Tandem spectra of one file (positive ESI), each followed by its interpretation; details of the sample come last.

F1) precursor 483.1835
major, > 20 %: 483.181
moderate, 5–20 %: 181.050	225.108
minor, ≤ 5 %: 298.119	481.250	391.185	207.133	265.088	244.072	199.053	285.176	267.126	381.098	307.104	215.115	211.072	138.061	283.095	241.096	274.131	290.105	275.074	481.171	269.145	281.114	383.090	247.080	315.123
Ion formula C21H32NaO11+; adduct and structure open. Another ion of the same compound would help confirm this. RT = 2.4 min.
Peak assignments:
- 181.050 C9H9O4+
- 211.072 C12H12NaO2+
- 225.108 C10H18NaO4+
- 265.088 C8H18NaO8+
- 307.104 C12H19O9+ loss of C9H13NaO2
- 315.123 C18H19O5+ loss of C3H13NaO6
- 483.181 C21H32NaO11+ (precursor)

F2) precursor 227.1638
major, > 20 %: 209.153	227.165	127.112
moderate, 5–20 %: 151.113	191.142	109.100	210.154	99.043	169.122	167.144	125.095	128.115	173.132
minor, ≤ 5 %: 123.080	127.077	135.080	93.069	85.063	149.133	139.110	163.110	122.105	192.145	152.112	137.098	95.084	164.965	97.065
Ion formula C13H23O3+; adduct and structure open. RT = 2.9 min.
Peak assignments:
- 93.069 C7H9+ loss of C6H14O3
- 99.043 C5H7O2+ loss of C8H16O
- 109.100 C8H13+ loss of C5H10O3
- 123.080 C8H11O+ loss of C5H12O2
- 125.095 C8H13O+ loss of C5H10O2
- 127.112 C8H15O+ loss of C5H8O2
- 169.122 C10H17O2+ loss of C3H6O
- 173.132 C13H17+ loss of 3 H2O
- 191.142 C13H19O+ loss of 2 H2O
- 209.153 C13H21O2+ loss of H2O
- 227.165 C13H23O3+ (precursor)

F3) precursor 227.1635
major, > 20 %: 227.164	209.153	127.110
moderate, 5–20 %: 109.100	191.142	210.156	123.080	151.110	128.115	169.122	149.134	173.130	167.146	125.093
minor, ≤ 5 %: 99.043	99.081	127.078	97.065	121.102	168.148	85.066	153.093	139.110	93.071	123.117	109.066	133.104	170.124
Ion formula C13H23O3+; adduct and structure open. RT = 3.0 min.
Peak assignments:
- 97.065 C6H9O+ loss of C7H14O2
- 99.043 C5H7O2+ loss of C8H16O
- 99.081 C6H11O+ loss of C7H12O2
- 109.100 C8H13+ loss of C5H10O3
- 121.102 C9H13+ loss of C4H10O3
- 123.080 C8H11O+ loss of C5H12O2
- 127.110 C8H15O+ loss of C5H8O2
- 169.122 C10H17O2+ loss of C3H6O
- 191.142 C13H19O+ loss of 2 H2O
- 209.153 C13H21O2+ loss of H2O
- 227.164 C13H23O3+ (precursor)

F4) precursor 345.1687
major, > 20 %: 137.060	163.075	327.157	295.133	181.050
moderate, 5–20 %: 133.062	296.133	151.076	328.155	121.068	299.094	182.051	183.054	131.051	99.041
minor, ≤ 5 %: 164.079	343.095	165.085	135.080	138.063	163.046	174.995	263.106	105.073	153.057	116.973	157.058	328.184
Ion formula C20H25O5+; adduct and structure open. Likely class: Dibenzylbutane lignans. RT = 3.0 min.
Peak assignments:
- 135.080 C9H11O+
- 137.060 C8H9O2+
- 151.076 C9H11O2+ loss of C11H14O3
- 163.075 C10H11O2+ loss of C10H14O3
- 181.050 C9H9O4+ loss of C11H16O
- 263.106 C18H15O2+ loss of C2H10O3
- 295.133 C19H19O3+ loss of CH6O2
- 327.157 C20H23O4+ loss of H2O

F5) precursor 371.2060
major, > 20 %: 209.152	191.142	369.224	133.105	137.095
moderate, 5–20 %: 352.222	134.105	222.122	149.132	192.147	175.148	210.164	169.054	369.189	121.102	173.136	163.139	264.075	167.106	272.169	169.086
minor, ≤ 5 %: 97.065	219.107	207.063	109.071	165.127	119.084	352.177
Ion formula C19H31O7+; adduct and structure open. RT = 3.0 min.
Peak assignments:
- 97.065 C6H9O+
- 121.102 C9H13+
- 149.132 C11H17+
- 165.127 C11H17O+
- 167.106 C10H15O2+
- 169.086 C9H13O3+
- 175.148 C13H19+ loss of C6H12O7
- 191.142 C13H19O+ loss of C6H12O6
- 209.152 C13H21O2+ loss of C6H10O5

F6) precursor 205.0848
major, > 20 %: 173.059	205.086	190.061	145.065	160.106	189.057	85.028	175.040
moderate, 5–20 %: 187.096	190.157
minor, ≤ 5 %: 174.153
Ion formula C12H13O3+; adduct and structure open. RT = 3.0 min.
Peak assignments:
- 85.028 C4H5O2+ loss of C8H8O
- 145.065 C10H9O+ loss of C2H4O2
- 173.059 C11H9O2+ loss of CH4O
- 175.040 C10H7O3+ loss of C2H6
- 205.086 C12H13O3+ (precursor)

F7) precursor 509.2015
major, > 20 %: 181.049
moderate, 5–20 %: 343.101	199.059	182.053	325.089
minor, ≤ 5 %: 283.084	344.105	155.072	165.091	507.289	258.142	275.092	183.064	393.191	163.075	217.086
Ion C25H33O11+, likely [M+H]+ of C25H32O11; structure open. Likely class: Tannins. RT = 3.3 min.
Peak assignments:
- 181.049 C9H9O4+
- 199.059 C9H11O5+
- 325.089 C15H17O8+ loss of C10H16O3
- 343.101 C15H19O9+ loss of C10H14O2

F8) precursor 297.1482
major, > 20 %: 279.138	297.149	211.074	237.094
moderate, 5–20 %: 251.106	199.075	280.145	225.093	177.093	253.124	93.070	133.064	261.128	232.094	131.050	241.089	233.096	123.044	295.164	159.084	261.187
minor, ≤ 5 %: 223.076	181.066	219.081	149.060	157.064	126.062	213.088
Ion formula C19H21O3+; adduct and structure open. RT = 3.3 min.
Peak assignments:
- 93.070 C7H9+
- 123.044 C7H7O2+ loss of C12H14O
- 131.050 C9H7O+ loss of C10H14O2
- 133.064 C9H9O+ loss of C10H12O2
- 149.060 C9H9O2+ loss of C10H12O
- 157.064 C11H9O+ loss of C8H12O2
- 181.066 C13H9O+ loss of C6H12O2
- 199.075 C13H11O2+ loss of C6H10O
- 211.074 C14H11O2+ loss of C5H10O
- 219.081 C16H11O+ loss of C3H10O2
- 223.076 C15H11O2+ loss of C4H10O
- 233.096 C17H13O+ loss of C2H8O2
- 251.106 C17H15O2+ loss of C2H6O
- 261.128 C19H17O+ loss of 2 H2O
- 279.138 C19H19O2+ loss of H2O
- 297.149 C19H21O3+ (precursor)

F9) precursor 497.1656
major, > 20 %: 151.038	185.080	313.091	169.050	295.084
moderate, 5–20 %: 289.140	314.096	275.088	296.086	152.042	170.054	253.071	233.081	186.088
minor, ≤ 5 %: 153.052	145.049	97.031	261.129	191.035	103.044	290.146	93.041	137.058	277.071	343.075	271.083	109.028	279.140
Ion C23H29O12+, likely [M+H]+ of C23H28O12; structure open. Likely class: Tannins. RT = 3.3 min.
Peak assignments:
- 151.038 C8H7O3+
- 169.050 C8H9O4+
- 185.080 C9H13O4+
- 233.081 C13H13O4+
- 253.071 C12H13O6+
- 313.091 C14H17O8+ loss of C9H12O4
Candidates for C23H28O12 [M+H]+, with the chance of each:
- COc1cc(C(=O)OCC2OC(Oc3cc(OC)c(OC)c(OC)c3)C(O)C(O)C2O)ccc1O, p=0.52
- something else, p=0.48

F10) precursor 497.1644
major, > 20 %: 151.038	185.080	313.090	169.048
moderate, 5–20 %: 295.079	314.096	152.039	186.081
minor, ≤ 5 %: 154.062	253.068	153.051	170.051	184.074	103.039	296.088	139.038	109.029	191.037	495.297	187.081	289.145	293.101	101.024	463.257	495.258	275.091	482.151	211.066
Ion C23H29O12+, likely [M+H]+ of C23H28O12; structure open. Likely class: Tannins. RT = 3.3 min.
Peak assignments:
- 151.038 C8H7O3+
- 169.048 C8H9O4+
- 185.080 C9H13O4+
- 295.079 C14H15O7+
- 313.090 C14H17O8+ loss of C9H12O4
Candidates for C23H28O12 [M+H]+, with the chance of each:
- COc1cc(C(=O)OCC2OC(Oc3cc(OC)c(OC)c(OC)c3)C(O)C(O)C2O)ccc1O, p=0.44
- something else, p=0.56

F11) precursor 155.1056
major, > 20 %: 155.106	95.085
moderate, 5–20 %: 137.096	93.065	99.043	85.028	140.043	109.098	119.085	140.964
Ion formula C9H15O2+; adduct and structure open. RT = 3.7 min.
Peak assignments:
- 85.028 C4H5O2+ loss of C5H10
- 95.085 C7H11+ loss of C2H4O2
- 99.043 C5H7O2+ loss of C4H8
- 119.085 C9H11+ loss of 2 H2O
- 137.096 C9H13O+ loss of H2O
- 155.106 C9H15O2+ (precursor)

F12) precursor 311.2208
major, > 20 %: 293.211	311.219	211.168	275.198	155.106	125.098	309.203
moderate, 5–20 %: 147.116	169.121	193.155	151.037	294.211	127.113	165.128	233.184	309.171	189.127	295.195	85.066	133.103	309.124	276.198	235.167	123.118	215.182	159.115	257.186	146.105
Ion formula C18H31O4+; adduct and structure open. RT = 3.8 min.
Peak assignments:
- 85.066 C5H9O+
- 123.118 C9H15+ loss of C9H16O4
- 147.116 C11H15+ loss of C7H16O4
- 155.106 C9H15O2+ loss of C9H16O2
- 165.128 C11H17O+ loss of C7H14O3
- 169.121 C10H17O2+ loss of C8H14O2
- 211.168 C13H23O2+ loss of C5H8O2
- 275.198 C18H27O2+ loss of 2 H2O
- 293.211 C18H29O3+ loss of H2O
- 311.219 C18H31O4+ (precursor)

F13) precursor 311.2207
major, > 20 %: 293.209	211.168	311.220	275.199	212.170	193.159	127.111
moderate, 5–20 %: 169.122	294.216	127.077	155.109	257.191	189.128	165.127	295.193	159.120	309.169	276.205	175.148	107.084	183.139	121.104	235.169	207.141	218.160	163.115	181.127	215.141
Ion formula C18H31O4+; adduct and structure open. RT = 3.8 min.
Peak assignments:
- 107.084 C8H11+
- 127.111 C8H15O+ loss of C10H16O3
- 165.127 C11H17O+ loss of C7H14O3
- 169.122 C10H17O2+ loss of C8H14O2
- 175.148 C13H19+ loss of C5H12O4
- 183.139 C11H19O2+ loss of C7H12O2
- 193.159 C13H21O+ loss of C5H10O3
- 211.168 C13H23O2+ loss of C5H8O2
- 235.169 C15H23O2+ loss of C3H8O2
- 257.191 C18H25O+ loss of 3 H2O
- 275.199 C18H27O2+ loss of 2 H2O
- 293.209 C18H29O3+ loss of H2O

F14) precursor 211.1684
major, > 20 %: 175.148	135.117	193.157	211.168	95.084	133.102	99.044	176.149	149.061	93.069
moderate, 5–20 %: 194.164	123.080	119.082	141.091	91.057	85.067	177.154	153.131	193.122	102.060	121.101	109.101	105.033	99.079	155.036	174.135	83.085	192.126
Ion formula C13H23O2+; adduct and structure open. RT = 3.9 min.
Peak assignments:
- 83.085 C6H11+ loss of C7H12O2
- 93.069 C7H9+ loss of C6H14O2
- 99.044 C5H7O2+ loss of C8H16
- 109.101 C8H13+ loss of C5H10O2
- 121.101 C9H13+ loss of C4H10O2
- 123.080 C8H11O+ loss of C5H12O
- 133.102 C10H13+ loss of C3H10O2
- 135.117 C10H15+ loss of C3H8O2
- 141.091 C8H13O2+ loss of C5H10
- 175.148 C13H19+ loss of 2 H2O
- 211.168 C13H23O2+ (precursor)

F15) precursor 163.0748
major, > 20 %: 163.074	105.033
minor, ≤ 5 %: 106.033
Ion formula C10H11O2+; adduct and structure open. RT = 4.1 min.
Peak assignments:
- 105.033 C7H5O+ loss of C3H6O
- 163.074 C10H11O2+ (precursor)
Candidates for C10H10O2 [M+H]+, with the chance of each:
- Benzoylacetone, CC(=O)CC(=O)c1ccccc1, p=0.15
- Allyl benzoate, C=CCOC(=O)c1ccccc1, p=0.15
- something else, p=0.70

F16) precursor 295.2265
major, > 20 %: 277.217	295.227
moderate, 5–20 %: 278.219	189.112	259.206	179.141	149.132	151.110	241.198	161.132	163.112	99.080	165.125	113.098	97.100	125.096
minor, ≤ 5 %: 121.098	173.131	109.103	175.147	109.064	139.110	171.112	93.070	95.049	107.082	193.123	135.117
Ion formula C18H31O3+; adduct and structure open. RT = 4.2 min.
Peak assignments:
- 97.100 C7H13+ loss of C11H18O3
- 99.080 C6H11O+ loss of C12H20O2
- 109.064 C7H9O+ loss of C11H22O2
- 125.096 C8H13O+ loss of C10H18O2
- 149.132 C11H17+ loss of C7H14O3
- 151.110 C10H15O+ loss of C8H16O2
- 161.132 C12H17+ loss of C6H14O3
- 163.112 C11H15O+ loss of C7H16O2
- 175.147 C13H19+ loss of C5H12O3
- 179.141 C12H19O+ loss of C6H12O2
- 259.206 C18H27O+ loss of 2 H2O
- 277.217 C18H29O2+ loss of H2O

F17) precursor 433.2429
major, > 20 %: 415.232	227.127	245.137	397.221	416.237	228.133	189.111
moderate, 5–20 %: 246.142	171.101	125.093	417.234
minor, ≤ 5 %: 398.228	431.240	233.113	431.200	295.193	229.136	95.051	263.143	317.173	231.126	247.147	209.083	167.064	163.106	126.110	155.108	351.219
Ion formula probably C21H37O9+. RT = 4.3 min.
Peak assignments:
- 171.101 C9H15O3+
- 189.111 C9H17O4+
- 227.127 C12H19O4+
- 245.137 C12H21O5+ loss of C9H16O4
- 397.221 C21H33O7+ loss of 2 H2O
- 415.232 C21H35O8+ loss of H2O

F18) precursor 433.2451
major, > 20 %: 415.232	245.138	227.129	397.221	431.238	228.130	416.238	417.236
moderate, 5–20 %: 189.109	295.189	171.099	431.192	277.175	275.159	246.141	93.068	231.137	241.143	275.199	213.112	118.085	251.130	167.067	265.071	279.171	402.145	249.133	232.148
Ion formula probably C21H37O9+. RT = 4.4 min.
Peak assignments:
- 213.112 C11H17O4+
- 227.129 C12H19O4+
- 231.137 C15H19O2+
- 241.143 C13H21O4+ loss of C8H16O5
- 245.138 C12H21O5+ loss of C9H16O4
- 249.133 C11H21O6+ loss of C10H16O3
- 275.199 C18H27O2+ loss of C3H10O7
- 295.189 C17H27O4+ loss of C4H10O5
- 397.221 C21H33O7+ loss of 2 H2O
- 415.232 C21H35O8+ loss of H2O

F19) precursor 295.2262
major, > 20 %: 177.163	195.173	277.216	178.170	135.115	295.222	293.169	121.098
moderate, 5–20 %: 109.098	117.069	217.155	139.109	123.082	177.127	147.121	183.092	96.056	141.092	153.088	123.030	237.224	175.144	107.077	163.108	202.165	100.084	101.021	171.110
Ion formula C18H31O3+; adduct and structure open. RT = 4.7 min.
Peak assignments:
- 117.069 C9H9+ loss of C9H22O3
- 141.092 C8H13O2+ loss of C10H18O
- 177.127 C12H17O+ loss of C6H14O2
- 177.163 C13H21+ loss of C5H10O3
- 195.173 C13H23O+ loss of C5H8O2
- 277.216 C18H29O2+ loss of H2O

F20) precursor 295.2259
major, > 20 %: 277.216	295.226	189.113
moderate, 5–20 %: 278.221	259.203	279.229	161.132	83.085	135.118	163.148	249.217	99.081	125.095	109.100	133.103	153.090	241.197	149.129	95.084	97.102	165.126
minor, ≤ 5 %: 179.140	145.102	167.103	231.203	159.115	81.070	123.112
Ion formula C18H31O3+; adduct and structure open. RT = 5.3 min.
Peak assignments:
- 81.070 C6H9+
- 83.085 C6H11+
- 97.102 C7H13+ loss of C11H18O3
- 99.081 C6H11O+ loss of C12H20O2
- 125.095 C8H13O+ loss of C10H18O2
- 145.102 C11H13+ loss of C7H18O3
- 153.090 C9H13O2+ loss of C9H18O
- 159.115 C12H15+ loss of C6H16O3
- 161.132 C12H17+ loss of C6H14O3
- 163.148 C12H19+ loss of C6H12O3
- 165.126 C11H17O+ loss of C7H14O2
- 277.216 C18H29O2+ loss of H2O
- 295.226 C18H31O3+ (precursor)

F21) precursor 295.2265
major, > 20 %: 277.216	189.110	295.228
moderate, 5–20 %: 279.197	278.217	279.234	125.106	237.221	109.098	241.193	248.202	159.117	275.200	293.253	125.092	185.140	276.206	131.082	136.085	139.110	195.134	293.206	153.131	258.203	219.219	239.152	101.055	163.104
Ion formula C18H31O3+; adduct and structure open. RT = 5.4 min.
Peak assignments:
- 159.117 C12H15+ loss of C6H16O3
- 237.221 C16H29O+ loss of C2H2O2
- 241.193 C18H25+ loss of 3 H2O
- 277.216 C18H29O2+ loss of H2O
- 279.197 C17H27O3+ loss of CH4
- 295.228 C18H31O3+ (precursor)

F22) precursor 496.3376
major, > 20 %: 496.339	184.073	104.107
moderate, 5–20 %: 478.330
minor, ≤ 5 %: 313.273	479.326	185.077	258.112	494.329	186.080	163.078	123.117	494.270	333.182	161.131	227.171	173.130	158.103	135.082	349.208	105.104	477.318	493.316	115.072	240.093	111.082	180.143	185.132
[M+H]+ of LPC 16:0, C24H50NO7P (rule-based lipid annotation). RT = 5.8 min.
Peak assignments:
- 104.107 C5H14NO+
- 184.073 C5H15NO4P+
- 313.273 C19H37O3+ loss of C5H14NO4P
- 478.330 C24H49NO6P+ loss of H2O
- 496.339 C24H51NO7P+ (precursor)

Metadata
Instrument: maXis
This injection: run type: blank
Dataset: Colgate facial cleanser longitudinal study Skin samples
